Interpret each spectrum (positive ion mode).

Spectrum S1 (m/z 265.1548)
strong (>30%): 58.0648 [C3H8N+] 59.0726 60.0804 [C3H10N+] 91.0539 [C7H7+] 115.0540 [C9H7+] 117.0692 [C9H9+] 118.0649 [C8H8N+]
medium (5-30%): 103.0536 [C8H7+] 130.0647 [C9H8N+] 132.0803 [C9H10N+]
ID: The ion is C14H21N2O3+. Confidence 0.95. RT = 200 s.
Possible structures for C14H21N2O3 [M]+ (probability): C[N+](C)(C)CC(=O)NC(Cc1ccccc1)C(=O)O (in silico) (22%); other (78%)

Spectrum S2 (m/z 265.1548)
strong (>30%): 58.0653 [C3H8N+] 59.0729 60.0807 [C3H10N+] 91.0544 [C7H7+] 115.0542 [C9H7+] 117.0696 [C9H9+] 118.0653 [C8H8N+]
medium (5-30%): 103.0539 [C8H7+] 130.0654 [C9H8N+] 132.0803 [C9H10N+]
ID: The ion is C14H21N2O3+. Confidence 0.95. RT = 203 s.
Possible structures for C14H21N2O3 [M]+ (probability): C[N+](C)(C)CC(=O)NC(Cc1ccccc1)C(=O)O (in silico) (22%); other (78%)

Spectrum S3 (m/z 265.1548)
strong (>30%): 219.1495 [C13H19N2O+ loss of CH2O2] 265.1549 [C14H21N2O3+ (precursor)]
medium (5-30%): 58.0647 [C3H8N+] 60.0803 [C3H10N+] 118.0648 [C8H8N+] 132.0806 [C9H10N+]
weak (<5%): 59.0724
ID: Ion formula probably C14H21N2O3+. Class: Carboxylic acids and derivatives. Confidence 0.89. RT = 199 s.
Possible structures for C14H21N2O3 [M]+ (probability): C[N+](C)(C)CC(=O)NC(Cc1ccccc1)C(=O)O (in silico) (22%); other (78%)

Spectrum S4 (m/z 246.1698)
strong (>30%): 85.0279 [C4H5O2+]
medium (5-30%): 41.0377 [C3H5+] 57.0327 [C3H5O+] 57.0694 [C4H9+] 60.0809 [C3H10N+]
weak (<5%): 59.0706 129.0771
ID: The ion is C12H24NO4+. Class: Fatty Acyls. Confidence 1.00. RT = 204 s

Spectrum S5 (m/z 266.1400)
strong (>30%): 220.1337 [C13H18NO2+ loss of CH2O2] 266.1386 [C14H20NO4+ (precursor)]
medium (5-30%): 248.1281 [C14H18NO3+ loss of H2O]
weak (<5%): 202.1225 [C13H16NO+ loss of CH2O2 + H2O]
ID: The ion is C14H20NO4+. Class: Organooxygen compounds. Confidence 1.00. RT = 205 s

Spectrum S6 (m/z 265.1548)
strong (>30%): 58.0649 [C3H8N+] 59.0726 60.0805 [C3H10N+] 91.0541 [C7H7+] 117.0697 [C9H9+] 118.0648 [C8H8N+]
medium (5-30%): 107.0490 [C7H7O+] 115.0541 [C9H7+] 130.0651 [C9H8N+] 132.0801 [C9H10N+]
ID: The ion is C14H21N2O3+. Confidence 0.95. RT = 206 s.
Possible structures for C14H21N2O3 [M]+ (probability): C[N+](C)(C)CC(=O)NC(Cc1ccccc1)C(=O)O (in silico) (22%); other (78%)

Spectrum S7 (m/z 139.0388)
strong (>30%): 65.0384 [C5H5+ loss of C2H2O3]
medium (5-30%): 51.9388 55.9342 64.0305 65.0797
ID: C7H7O3+; most likely C7H6O3 as [M+H]+. No structure assigned. Confidence 0.93. RT = 202 s.
Possible structures for C7H6O3 [M+H]+ (probability): 3,4-Dihydroxybenzaldehyde, O=Cc1ccc(O)c(O)c1 (30%); 2,5-Dihydroxybenzaldehyde, O=Cc1cc(O)ccc1O (7%); 2,4-Dihydroxybenzaldehyde, O=Cc1ccc(O)cc1O (5%); other (58%)

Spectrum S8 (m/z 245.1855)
strong (>30%): 41.0381 [C3H5+] 44.0489 [C2H6N+] 69.0696 [C5H9+] 86.0958 [C5H12N+]
medium (5-30%): 57.0329 [C3H5O+] 57.0560 58.0645 [C3H8N+] 67.0547 [C5H7+] 85.0286 [C4H5O2+] 114.9528
ID: C12H25N2O3+; most likely C12H24N2O3 as [M+H]+. No structure assigned. Class: Carboxylic acids and derivatives. Confidence 0.96. RT = 201 s

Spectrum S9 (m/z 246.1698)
strong (>30%): 85.0282 [C4H5O2+]
medium (5-30%): 41.0382 [C3H5+] 44.0494 [C2H6N+] 57.0331 [C3H5O+] 57.0697 [C4H9+] 58.0650 [C3H8N+] 84.0808 [C5H10N+] 102.9456
weak (<5%): 132.9942
ID: The ion is C12H24NO4+. Class: Fatty Acyls. Confidence 1.00. RT = 203 s

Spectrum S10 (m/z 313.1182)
strong (>30%): 177.0658 [C9H9N2O2+]
medium (5-30%): 91.0541 [C7H7+] 119.0482 [C8H7O+] 137.0591 [C8H9O2+] 160.0627 [C9H8N2O+•]
weak (<5%): 161.0711 [C9H9N2O+]
ID: C17H17N2O4+ fits the precursor and fragments; [M+H]+ of C17H16N2O4. Structure not assigned. RT = 207 s

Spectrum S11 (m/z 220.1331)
strong (>30%): 107.0490 [C7H7O+] 220.1332 [C13H18NO2+ (precursor)]
medium (5-30%): 42.0346 [C2H4N+] 86.0953 [C5H12N+] 119.0475 134.0599 [C8H8NO+ loss of C5H10O] 146.0603 [C9H8NO+ loss of C4H10O] 150.0552 [C8H8NO2+ loss of C5H10] 163.1113 [C11H15O+ loss of C2H3NO] 202.1214 [C13H16NO+ loss of H2O]
ID: The ion is C13H18NO2+. Confidence 0.98. RT = 205 s

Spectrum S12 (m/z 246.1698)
strong (>30%): 85.0280 [C4H5O2+]
medium (5-30%): 57.0334 [C3H5O+] 57.0695 [C4H9+] 60.0807 [C3H10N+]
weak (<5%): 44.0487 [C2H6N+]
ID: The ion is C12H24NO4+. Class: Fatty Acyls. Confidence 1.00. RT = 201 s

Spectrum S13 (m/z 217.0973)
strong (>30%): 145.0517 [C9H7NO+•] 199.0859 [C12H11N2O+ loss of H2O] 200.0942 [C12H12N2O+•]
medium (5-30%): 41.0384 [C3H5+] 116.0487 [C8H6N+] 132.0428 146.0598 [C9H8NO+ loss of C3H5NO] 172.0627 [C10H8N2O+•] 172.0741 174.0779 [C10H10N2O+•]
ID: C12H13N2O2+; most likely C12H12N2O2 as [M+H]+. No structure assigned. Confidence 0.86. RT = 196 s

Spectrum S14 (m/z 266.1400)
strong (>30%): 220.1335 [C13H18NO2+ loss of CH2O2] 266.1393 [C14H20NO4+ (precursor)]
medium (5-30%): 107.0486 [C7H7O+] 192.0651 [C10H10NO3+ loss of C4H10O] 248.1287 [C14H18NO3+ loss of H2O]
ID: The ion is C14H20NO4+. Class: Organooxygen compounds. Confidence 1.00. RT = 207 s

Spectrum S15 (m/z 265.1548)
strong (>30%): 58.0647 [C3H8N+] 59.0726 60.0803 [C3H10N+] 91.0542 [C7H7+] 115.0540 [C9H7+] 117.0692 [C9H9+] 118.0649 [C8H8N+] 132.0803 [C9H10N+]
medium (5-30%): 103.0534 [C8H7+] 130.0648 [C9H8N+]
ID: The ion is C14H21N2O3+. Confidence 0.95. RT = 199 s.
Possible structures for C14H21N2O3 [M]+ (probability): C[N+](C)(C)CC(=O)NC(Cc1ccccc1)C(=O)O (in silico) (22%); other (78%)

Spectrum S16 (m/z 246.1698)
strong (>30%): 85.0281 [C4H5O2+]
medium (5-30%): 41.0381 [C3H5+] 57.0331 [C3H5O+] 57.0696 [C4H9+] 58.0645 [C3H8N+] 60.0800 [C3H10N+] 84.0803 [C5H10N+]
ID: The ion is C12H24NO4+. Class: Fatty Acyls. Confidence 1.00. RT = 196 s

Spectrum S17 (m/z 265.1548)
strong (>30%): 58.0651 [C3H8N+] 59.0726 60.0805 [C3H10N+] 91.0541 [C7H7+] 115.0543 [C9H7+] 117.0697 [C9H9+] 118.0651 [C8H8N+]
medium (5-30%): 70.0651 [C4H8N+] 103.0536 [C8H7+] 132.0805 [C9H10N+]
ID: The ion is C14H21N2O3+. Confidence 0.95. RT = 198 s.
Possible structures for C14H21N2O3 [M]+ (probability): C[N+](C)(C)CC(=O)NC(Cc1ccccc1)C(=O)O (in silico) (22%); other (78%)

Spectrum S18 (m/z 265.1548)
strong (>30%): 219.1494 [C13H19N2O+ loss of CH2O2] 265.1550 [C14H21N2O3+ (precursor)]
medium (5-30%): 58.0647 [C3H8N+] 60.0804 [C3H10N+] 118.0647 [C8H8N+] 132.0803 [C9H10N+]
weak (<5%): 59.0728
ID: Ion formula probably C14H21N2O3+. Class: Carboxylic acids and derivatives. Confidence 0.89. RT = 204 s.
Possible structures for C14H21N2O3 [M]+ (probability): C[N+](C)(C)CC(=O)NC(Cc1ccccc1)C(=O)O (in silico) (22%); other (78%)

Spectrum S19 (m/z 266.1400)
strong (>30%): 134.0597 [C8H8NO+] 202.1227 [C13H16NO+ loss of CH2O2 + H2O] 220.1333 [C13H18NO2+ loss of CH2O2]
medium (5-30%): 69.0695 [C5H9+] 86.0959 [C5H12N+] 98.0962 [C6H12N+] 107.0489 [C7H7O+] 133.0520 152.0701 [C8H10NO2+] 163.1116 [C11H15O+]
ID: The ion is C14H20NO4+. Class: Organooxygen compounds. Confidence 1.00. RT = 197 s

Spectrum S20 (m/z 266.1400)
strong (>30%): 220.1339 [C13H18NO2+ loss of CH2O2]
medium (5-30%): 248.1272 [C14H18NO3+ loss of H2O] 266.1391 [C14H20NO4+ (precursor)]
ID: The ion is C14H20NO4+. Class: Organooxygen compounds. Confidence 1.00. RT = 200 s

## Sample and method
Organism or sample type: Aspergillus section Flavi
Instrument: Agilent Quadrupole Time-of-Flight LC/MS
Material: agar culture plugs
Time: 7 days
Medium: Czapek yeast agar (CYA)
Extract: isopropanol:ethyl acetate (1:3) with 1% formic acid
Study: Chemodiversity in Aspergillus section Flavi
